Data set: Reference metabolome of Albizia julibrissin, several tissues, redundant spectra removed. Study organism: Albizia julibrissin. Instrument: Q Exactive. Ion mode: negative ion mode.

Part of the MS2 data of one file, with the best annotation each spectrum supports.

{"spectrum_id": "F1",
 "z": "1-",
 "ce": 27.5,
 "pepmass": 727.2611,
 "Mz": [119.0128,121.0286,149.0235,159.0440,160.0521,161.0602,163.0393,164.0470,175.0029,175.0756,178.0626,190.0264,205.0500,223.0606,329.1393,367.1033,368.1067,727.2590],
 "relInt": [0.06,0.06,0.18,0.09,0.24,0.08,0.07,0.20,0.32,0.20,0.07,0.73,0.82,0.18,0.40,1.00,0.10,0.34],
 "ann": ["","","","","C10H8O2-•","C10H9O2-","C9H7O3-","C9H8O3-•","","C11H11O2-","","C10H6O4-•","C11H9O4-","C11H11O5-","C19H21O5-","C17H19O9-","","C37H43O15- (precursor)"]}
Likely formula C37H44O15 ([M-H]-, ion C37H43O15-). Likely class: Lignan glycosides. Confidence 0.93.
Possible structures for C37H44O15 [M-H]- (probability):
  COc1cc(C2OCC(Cc3ccc(OC4OC(COC(=O)C=Cc5cc(OC)c(O)c(OC)c5)C(O)C(O)C4O)c(OC)c3)C2CO)ccc1O (in silico) (0.11)
  none of these (0.89)

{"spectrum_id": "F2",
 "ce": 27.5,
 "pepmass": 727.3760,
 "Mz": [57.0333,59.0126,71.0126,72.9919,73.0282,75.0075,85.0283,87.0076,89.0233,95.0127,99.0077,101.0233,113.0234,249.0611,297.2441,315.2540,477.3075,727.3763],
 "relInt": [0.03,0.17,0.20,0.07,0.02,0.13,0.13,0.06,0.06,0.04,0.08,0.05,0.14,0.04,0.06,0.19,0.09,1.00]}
Not annotated.

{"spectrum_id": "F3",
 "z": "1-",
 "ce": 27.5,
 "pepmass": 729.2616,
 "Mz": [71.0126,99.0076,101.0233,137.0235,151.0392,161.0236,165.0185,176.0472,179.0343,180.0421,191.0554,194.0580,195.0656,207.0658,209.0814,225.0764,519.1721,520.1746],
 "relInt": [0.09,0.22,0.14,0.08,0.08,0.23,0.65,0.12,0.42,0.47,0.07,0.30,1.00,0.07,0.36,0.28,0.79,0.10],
 "ann": ["","","","","C8H7O3-","C9H5O3-","C8H5O4-","C10H8O3-•","C9H7O4-","C9H8O4-•","C7H11O6-","C10H10O4-•","C10H11O4-","C11H11O4-","C11H13O4-","C11H13O5-","C22H31O14-",""]}
The ion is C33H45O18-. Confidence 0.98.

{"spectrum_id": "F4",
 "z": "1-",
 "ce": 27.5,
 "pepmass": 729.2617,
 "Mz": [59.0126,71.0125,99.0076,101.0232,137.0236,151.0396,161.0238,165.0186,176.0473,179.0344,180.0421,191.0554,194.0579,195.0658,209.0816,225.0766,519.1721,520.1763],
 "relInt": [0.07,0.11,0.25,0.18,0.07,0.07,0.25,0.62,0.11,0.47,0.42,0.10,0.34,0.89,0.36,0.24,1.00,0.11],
 "ann": ["","","","","C7H5O3-","C8H7O3-","C9H5O3-","C8H5O4-","C10H8O3-•","C9H7O4-","C9H8O4-•","C7H11O6-","C10H10O4-•","C10H11O4-","C11H13O4-","C11H13O5-","C22H31O14-",""]}
The ion is C33H45O18-. Confidence 0.98.

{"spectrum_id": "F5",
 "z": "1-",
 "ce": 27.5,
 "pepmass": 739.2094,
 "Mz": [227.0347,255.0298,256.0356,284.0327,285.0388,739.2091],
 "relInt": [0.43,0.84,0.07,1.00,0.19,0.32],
 "ann": ["C13H7O4-","","","C15H8O6-•","","C33H39O19- (precursor)"]}
C33H40O19, seen as [M-H]-. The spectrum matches Clitorin, CC1OC(OCC2OC(Oc3c(-c4ccc(O)cc4)oc4cc(O)cc(O)c4c3=O)C(OC3OC(C)C(O)C(O)C3O)C(O)C2O)C(O)C(O)C1O (MSI level 2). No standard was run, so an isomer is possible.
